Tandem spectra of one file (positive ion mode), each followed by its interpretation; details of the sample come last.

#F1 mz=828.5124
strong (>30%): 205.071 [C8H13O6+] 109.029 [C6H5O2+] 127.039 [C6H7O3+] 145.050 [C6H9O4+] 85.029 [C4H5O2+] 97.029 [C5H5O2+]
medium (5-30%): 187.061 [C8H11O5+] 69.034 [C4H5O+] 169.050 [C8H9O4+] 99.044 [C5H7O2+] 439.358 [C30H47O2+] 206.075 457.368 [C30H49O3+] 81.034 [C5H5O+] 95.086 [C7H11+] 421.347 [C30H45O+] 189.164 [C14H21+] 139.040 [C7H7O3+] 110.032
weak (<5%): 109.102 [C8H13+] 149.133 [C11H17+] 128.043
What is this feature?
C43H74NO14+; most likely C43H70O14 as [M+NH4]+. No structure assigned. Class: Prenol lipids. Retention time: 259 s.

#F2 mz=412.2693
strong (>30%): 85.029 [C4H5O2+] 149.097 [C10H13O+] 167.107 [C10H15O2+] 107.086 [C8H11+]
medium (5-30%): 121.102 95.086 [C7H11+] 331.227 [C21H31O3+ (loss of CH7NO3)] 81.070 [C6H9+] 271.227 [C16H31O3+] 349.238 [C21H33O4+ (loss of CH5NO2)] 109.102 [C8H13+] 60.081 [C3H10N+] 93.070 [C7H9+] 217.196 [C16H25+] 135.117 [C10H15+] 119.086 [C9H11+] 219.138 [C14H19O2+] 67.055 [C5H7+] 159.117 [C12H15+] 147.118 [C11H15+] 123.117 [C9H15+] 69.070 [C5H9+]
Annotation?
Level 3: CAR 15:3;O2 | C22H37NO6 | [M+H]+. Retention time: 275 s.

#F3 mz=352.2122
strong (>30%): 289.180 [C18H25O3+ (loss of CH5NO2)] 335.186 [C19H27O5+ (loss of NH3)] 305.212 271.170 [C18H23O2+ (loss of CH7NO3)]
medium (5-30%): 290.184 185.097 [C13H13O+] 259.206 [C18H27O+ (loss of CH3NO4)] 287.201 139.076 [C8H11O2+] 145.102 [C11H13+] 113.060 [C6H9O2+] 336.189 107.086 [C8H11+] 167.107 [C10H15O2+] 241.195 [C18H25+] 177.128 [C12H17O+] 272.173 153.091 [C9H13O2+] 306.215 109.102 [C8H13+] 95.086 [C7H11+] 133.102
Which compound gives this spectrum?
C19H30NO5+; most likely C19H26O5 as [M+NH4]+. No structure assigned. Retention time: 259 s.

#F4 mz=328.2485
strong (>30%): 275.201 [C18H27O2+ (loss of 2 H2O + NH3)] 125.097 [C8H13O+] 189.113 [C9H17O4+] 107.086 [C8H11+] 97.101 [C7H13+] 81.070 [C6H9+] 95.086 [C7H11+] 69.070 [C5H9+] 293.212 [C18H29O3+ (loss of H2O + NH3)] 67.055 [C5H7+] 93.070 [C7H9+] 109.102 [C8H13+]
medium (5-30%): 121.102 133.102 83.086 [C6H11+] 145.102 [C11H13+] 147.117 [C11H15+] 105.070 [C8H9+] 79.054 [C6H7+] 119.086 [C9H11+] 276.204 135.117 [C10H15+]
Which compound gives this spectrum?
The ion is C18H34NO4+. Retention time: 264 s.

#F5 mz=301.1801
strong (>30%): 255.175 [C18H23O+ (loss of CH2O2)] 257.190 [C18H25O+ (loss of CO2)] 171.117 [C13H15+]
medium (5-30%): 256.178 227.180 [C17H23+ (loss of C2H2O3)] 199.113 [C14H15O+] 258.194 172.120 185.133 [C14H17+] 242.167 133.102 213.164 [C16H21+ (loss of C3H4O3)]
weak (<5%): 213.128 [C15H17O+ (loss of C4H8O2)] 109.102 [C8H13+]
What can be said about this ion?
The ion is C19H25O3+. Retention time: 281 s.

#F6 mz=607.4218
strong (>30%): 439.358 [C30H47O2+] 95.086 [C7H11+] 189.165 [C14H21+] 175.149 [C13H19+] 207.175 [C14H23O+] 133.102 149.133 [C11H17+] 121.102 177.164 [C13H21+] 161.133 [C12H17+] 201.165 [C15H21+] 109.102 [C8H13+] 421.347 147.117 [C11H15+] 215.180 [C16H23+] 119.086 [C9H11+] 107.086 [C8H11+] 159.117 [C12H15+] 187.149 [C14H19+] 203.180 [C15H23+] 135.117 [C10H15+] 145.102 [C11H13+]
Which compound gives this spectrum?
C35H59O8+; most likely C35H58O8 as [M+H]+. No structure assigned. Class: Prenol lipids. Retention time: 265 s.
Structure candidates for C35H58O8 [M+H]+, most likely first: CC1(C)CC2C3=CCC4C5(C)CCC(O)C(C)(CO)C5CCC4(C)C3(C)CCC2(C)C(OC2OCC(O)C(O)C2O)C1O, p=0.13; CC1(C)CC2C3=CCC4C5(C)CCC(O)C(C)(CO)C5CCC4(C)C3(C)CCC2(C)C(O)C1OC1OCC(O)C(O)C1O, p=0.05; none of these, p=0.82

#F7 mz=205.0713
strong (>30%): 85.029 [C4H5O2+] 109.029 [C6H5O2+ (loss of C2H8O4)] 127.039 [C6H7O3+ (loss of C2H6O3)]
medium (5-30%): 69.034 [C4H5O+] 97.029 [C5H5O2+] 61.029 [C2H5O2+] 81.034 [C5H5O+] 145.050 [C6H9O4+ (loss of C2H4O2)] 99.044 [C5H7O2+]
weak (<5%): 86.032
What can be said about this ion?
The ion is C8H13O6+. Retention time: 260 s.

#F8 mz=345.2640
strong (>30%): 95.086 [C7H11+] 121.102 81.070 [C6H9+] 135.117 [C10H15+] 93.070 [C7H9+] 277.217 67.055 [C5H7+] 107.086 [C8H11+] 109.102 [C8H13+] 139.112 [C9H15O+]
medium (5-30%): 71.050 [C4H7O+] 147.117 [C11H15+] 69.070 [C5H9+] 125.097 [C8H13O+] 79.055 [C6H7+] 259.206 149.133 [C11H17+] 133.102 97.101 [C7H13+] 85.065 [C5H9O+] 119.086 [C9H11+] 113.096 [C7H13O+]
What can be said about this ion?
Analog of FA 18:1;O2; mass difference +30.0106, +CH2O. Likely C19H36O5, observed as [M+H]+. The formula is firmer than the structure. Retention time: 253 s.

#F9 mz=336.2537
strong (>30%): 319.227 [C20H31O3+ (loss of NH3)] 273.222 [C19H29O+ (loss of CH5NO2)] 301.217 [C20H29O2+ (loss of H2O + NH3)] 255.211 [C19H27+ (loss of CH7NO3)]
medium (5-30%): 109.102 [C8H13+] 123.117 [C9H15+] 320.231 193.123 [C12H17O2+] 274.225 147.117 [C11H15+] 151.112 [C10H15O+] 302.220 133.102 256.215 199.149 173.133 [C13H17+] 107.086 [C8H11+] 159.117 [C12H15+] 95.086 [C7H11+] 81.070 [C6H9+] 245.227 [C18H29+ (loss of C2H5NO3)] 121.102
Which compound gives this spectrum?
The ion is C20H34NO3+. Class: Prenol lipids. Retention time: 263 s.

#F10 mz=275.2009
strong (>30%): 275.201 [C18H27O2+ (precursor)] 121.102 95.086 [C7H11+] 133.102 119.086 [C9H11+] 81.070 [C6H9+] 147.117 [C11H15+] 93.070 [C7H9+] 107.086 [C8H11+] 105.070 [C8H9+] 109.102 [C8H13+] 229.159 [C16H21O+ (loss of C2H6O)] 147.081 [C10H11O+] 135.117 [C10H15+]
medium (5-30%): 145.102 [C11H13+] 173.133 [C13H17+] 159.117 [C12H15+] 67.055 [C5H7+] 69.070 [C5H9+] 91.054 [C7H7+] 231.175 [C16H23O+ (loss of C2H4O)] 131.086 [C10H11+]
Identity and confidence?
The ion is C18H27O2+. Retention time: 274 s.

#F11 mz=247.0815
strong (>30%): 127.039 [C6H7O3+] 85.029 [C4H5O2+] 109.029 [C6H5O2+]
medium (5-30%): 81.034 [C5H5O+] 69.034 [C4H5O+] 97.029 [C5H5O2+] 99.044 [C5H7O2+] 128.043 187.061 [C8H11O5+ (loss of C2H4O2)]
weak (<5%): 103.039 [C4H7O3+] 169.050 [C8H9O4+ (loss of C2H6O3)]
Identity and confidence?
The ion is C10H15O7+. Retention time: 282 s.

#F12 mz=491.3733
strong (>30%): 95.086 [C7H11+] 107.086 [C8H11+] 159.117 [C12H15+] 119.086 [C9H11+] 173.133 [C13H17+] 161.133 [C12H17+] 133.102 121.102 81.070 [C6H9+] 175.149 [C13H19+] 109.102 [C8H13+] 145.102 [C11H13+] 147.117 [C11H15+] 105.070 [C8H9+] 149.133 [C11H17+] 189.165 [C14H21+] 135.117 [C10H15+] 187.149 [C14H19+] 201.165 [C15H21+] 93.070 [C7H9+] 397.311 [C27H41O2+ (loss of C3H10O3)] 207.175 [C14H23O+]
What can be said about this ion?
The ion is C30H51O5+. Retention time: 257 s.

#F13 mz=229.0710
strong (>30%): 127.040 [C6H7O3+]
medium (5-30%): 81.034 [C5H5O+] 99.044 [C5H7O2+] 109.029 [C6H5O2+] 147.117 128.043
What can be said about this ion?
The ion is C10H13O6+. Retention time: 283 s.

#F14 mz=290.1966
strong (>30%): 227.128 [C12H19O4+ (loss of C2H9NO)] 191.107 [C12H15O2+ (loss of C2H13NO3)] 241.144 181.123 [C11H17O2+] 163.112 [C11H15O+]
medium (5-30%): 209.118 [C12H17O3+ (loss of C2H11NO2)] 111.044 [C6H7O2+] 153.128 [C10H17O+] 228.132 109.102 [C8H13+] 245.154 135.117 [C10H15+] 145.102 [C11H13+] 121.102 242.147 67.055 173.097 [C12H13O+] 192.111 81.070 147.117 [C11H15+] 93.070 [C7H9+] 107.086 [C8H11+]
Annotation?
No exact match. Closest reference: 4-Oxododecanedioic acid, O=C(O)CCCCCCCC(=O)CCC(=O)O ([M+NH4]+ 262.1649), shifted by +28.0313 (+C2H4). That gives C14H24O5 ([M+NH4]+). The formula is firmer than the structure. Retention time: 268 s.

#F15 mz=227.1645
strong (>30%): 71.050 [C4H7O+]
medium (5-30%): 81.070 [C6H9+] 67.055 [C5H7+] 95.086 [C7H11+] 135.117 [C10H15+ (loss of C3H8O3)] 93.070 [C7H9+] 159.117 [C12H15+ (loss of CH8O3)] 149.133 [C11H17+ (loss of C2H6O3)] 107.086 [C8H11+] 133.102 79.055 [C6H7+] 131.086 [C10H11+ (loss of C3H12O3)] 121.102
weak (<5%): 72.053 91.054 [C7H7+] 147.117 [C11H15+ (loss of C2H8O3)] 117.070 [C9H9+]
Best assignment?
The ion is C13H23O3+. Class: Fatty Acyls. Retention time: 255 s.

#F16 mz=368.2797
strong (>30%): 85.029 [C4H5O2+] 368.280 [C21H38NO4+ (precursor)]
medium (5-30%): 60.081 [C3H10N+] 189.164 [C14H21+] 81.070 [C6H9+]
weak (<5%): 167.107 [C10H15O2+] 95.086 [C7H11+]
Which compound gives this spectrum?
The ion is C21H38NO4+. Retention time: 280 s.

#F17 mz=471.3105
strong (>30%): 299.201 [C20H27O2+] 99.081 [C6H11O+] 199.149 [C15H19+] 147.117 [C11H15+] 71.086 [C5H11+] 407.295 [C28H39O2+ (loss of CH2O2 + H2O)] 145.102 [C11H13+] 157.101 [C12H13+] 173.133 [C13H17+] 253.195 [C19H25+] 95.086 [C7H11+] 425.306 [C28H41O3+ (loss of CH2O2)] 109.102 [C8H13+]
medium (5-30%): 107.086 [C8H11+] 121.102 159.117 [C12H15+] 379.300 [C27H39O+ (loss of C2H4O4)] 300.204 119.086 [C9H11+] 211.149 [C16H19+] 81.070 [C6H9+] 133.102
Identity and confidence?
The ion is C29H43O5+. Retention time: 278 s.

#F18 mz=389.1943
strong (>30%): 389.194 [C20H30NaO6+ (precursor)]
medium (5-30%): 95.086 [C7H11+] 107.086 [C8H11+] 125.097 [C8H13O+] 109.102 [C8H13+] 81.070 [C6H9+] 167.107 [C10H15O2+] 121.102 93.070 [C7H9+] 119.086 [C9H11+] 135.081 [C9H11O+] 97.101 [C7H13+] 153.091 [C9H13O2+] 83.086 [C6H11+] 189.113 [C9H17O4+] 135.118 [C10H15+] 133.102 203.129 [C10H19O4+] 235.094 [C11H16NaO4+] 145.102 [C11H13+] 105.070 [C8H9+] 147.117 [C11H15+]
What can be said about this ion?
C20H30NaO6+; most likely C20H30O6 as [M+Na]+. No structure assigned. Retention time: 261 s.

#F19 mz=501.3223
strong (>30%): 149.097 [C10H13O+] 175.149 [C13H19+] 109.102 [C8H13+] 185.133 [C14H17+] 187.149 [C14H19+] 95.086 [C7H11+] 173.133 [C13H17+] 159.117 [C12H15+] 119.086 [C9H11+] 107.086 [C8H11+] 455.317 [C29H43O4+ (loss of CH2O2)] 135.117 [C10H15+] 145.102 [C11H13+] 121.102 133.102 161.133 [C12H17+] 199.149 [C15H19+] 147.117 [C11H15+] 81.070 [C6H9+]
medium (5-30%): 437.305 [C29H41O3+ (loss of CH2O2 + H2O)] 233.154 [C15H21O2+] 55.055 [C4H7+]
What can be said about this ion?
C30H45O6+; most likely C30H44O6 as [M+H]+. No structure assigned. Class: Prenol lipids. Retention time: 279 s.
Structure candidates for C30H44O6 [M+H]+, most likely first: Diospyric acid a, C=C1CCC2(C(=O)O)CCC3(C)C(=CCC4C5(C)CCC(O)C(C)(C(=O)O)C5CCC43C)C2C1(C)O, p=0.08; CC1=C(C)C2C3=CCC4C5(C)CC(O)C(O)C(C)(C(=O)O)C5CCC4(C)C3(C)CCC2C(C(=O)O)C1, p=0.04; CC1CC(=O)C2(C)CCC3(C)C(=C(O)C(=O)C4C5(C)CCC(O)C(C)(C(=O)O)C5CCC43C)C2C1C, p=0.04; CC1(C)C=C2C3=CCC4C5(C)CC(O)C(O)C(C)(C(=O)O)C5CCC4(C)C3(C)CCC2(C(=O)O)CC1, p=0.03; none of these, p=0.81

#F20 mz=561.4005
strong (>30%): 229.144 [C12H21O4+] 147.117 [C11H15+] 279.232 [C18H31O2+]
medium (5-30%): 81.070 [C6H9+] 165.128 [C11H17O+] 95.086 [C7H11+] 230.147 123.117 [C9H15+] 109.102 [C8H13+] 297.243 [C18H33O3+] 175.112 [C12H15O+] 193.123 [C12H17O2+] 261.222 [C18H29O+] 121.102 67.055 [C5H7+] 211.133 [C12H19O3+] 119.086 [C9H11+] 280.236 107.086 [C8H11+] 133.102 105.070 [C8H9+] 93.070 [C7H9+]
Which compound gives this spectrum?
The ion is C30H57O9+. Retention time: 283 s.

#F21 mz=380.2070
strong (>30%): 317.175 [C19H25O4+ (loss of CH5NO2)]
medium (5-30%): 257.154 [C17H21O2+] 363.301 318.179 271.170 [C18H23O2+] 203.108 [C13H15O2+] 179.107 [C11H15O2+] 119.086 [C9H11+] 72.081 165.091 [C10H13O2+] 299.165 [C19H23O3+ (loss of CH7NO3)] 346.275 215.107 [C14H15O2+] 69.070 [C5H9+] 95.086 [C7H11+] 81.070 [C6H9+] 107.086 [C8H11+] 345.170 [C20H25O5+ (loss of H2O + NH3)] 109.102 [C8H13+] 149.097 [C10H13O+] 258.157 276.204
Which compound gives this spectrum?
C20H30NO6+; most likely C20H26O6 as [M+NH4]+. No structure assigned. Retention time: 255 s.

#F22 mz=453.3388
strong (>30%): 95.086 [C7H11+] 109.102 [C8H13+] 121.102 187.149 [C14H19+] 107.086 [C8H11+] 159.117 [C12H15+] 119.086 [C9H11+] 81.070 [C6H9+] 173.133 [C13H17+] 201.165 [C15H21+] 145.102 [C11H13+] 147.117 [C11H15+] 453.337 [C30H45O3+ (precursor)] 133.102 161.133 [C12H17+] 149.133 [C11H17+] 111.081 [C7H11O+] 93.070 [C7H9+] 203.180 [C15H23+] 105.070 [C8H9+] 189.164 [C14H21+] 135.117 [C10H15+]
What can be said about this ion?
The ion is C30H45O3+. Retention time: 274 s.

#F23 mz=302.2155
strong (>30%): 165.164 [C12H21+] 189.164 [C14H21+] 95.086 [C7H11+] 109.102 [C8H13+] 81.070 [C6H9+] 207.175 [C14H23O+ (loss of C2H9NOS)]
medium (5-30%): 133.102 123.117 [C9H15+] 83.086 [C6H11+] 69.070 [C5H9+] 67.055 [C5H7+] 119.086 [C9H11+] 285.188 [C16H29O2S+ (loss of NH3)] 97.101 [C7H13+] 107.086 [C8H11+] 147.117 [C11H15+] 166.167 121.102 93.070 [C7H9+] 163.148 [C12H19+] 190.168 161.133 [C12H17+]
What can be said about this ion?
Tentative composition C16H32NO2S+. Retention time: 270 s.

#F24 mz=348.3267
strong (>30%): 348.327 [C23H42NO+ (precursor)] 91.054 [C7H7+] 167.107
medium (5-30%): 107.086 [C8H11+] 256.264 [C16H34NO+ (loss of C7H8)] 58.066 [C3H8N+] 285.185 331.191 257.190 303.196 149.097 [C10H13O+] 95.086 [C7H11+] 121.102 81.070 [C6H9+] 267.175
weak (<5%): 109.102 [C8H13+] 119.086 [C9H11+] 257.267 93.070 [C7H9+] 313.180 92.058 133.102
Annotation?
The ion is C23H42NO+. Retention time: 264 s.

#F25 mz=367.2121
strong (>30%): 167.107 [C10H15O2+] 107.086 [C8H11+]
medium (5-30%): 287.201 [C19H27O2+ (loss of CH4O4)] 305.212 [C19H29O3+ (loss of CH2O3)] 149.097 [C10H13O+] 333.207 121.102 168.110 85.029 [C4H5O2+] 285.185 [C19H25O2+ (loss of CH6O4)] 303.196 [C19H27O3+ (loss of CH2O2 + H2O)] 331.191 [C20H27O4+ (loss of 2 H2O)]
weak (<5%): 269.190 [C19H25O+ (loss of CH6O5)] 95.086 [C7H11+] 81.070 [C6H9+] 93.070 [C7H9+]
Annotation?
The ion is C20H31O6+. Retention time: 260 s.

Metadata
Organism: Mus musculus
Instrument: Q-Exactive
Study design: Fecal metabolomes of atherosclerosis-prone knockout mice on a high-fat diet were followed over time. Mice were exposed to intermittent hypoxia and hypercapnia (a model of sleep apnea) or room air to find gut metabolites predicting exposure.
Material: feces
Title: assorted dataset
Repository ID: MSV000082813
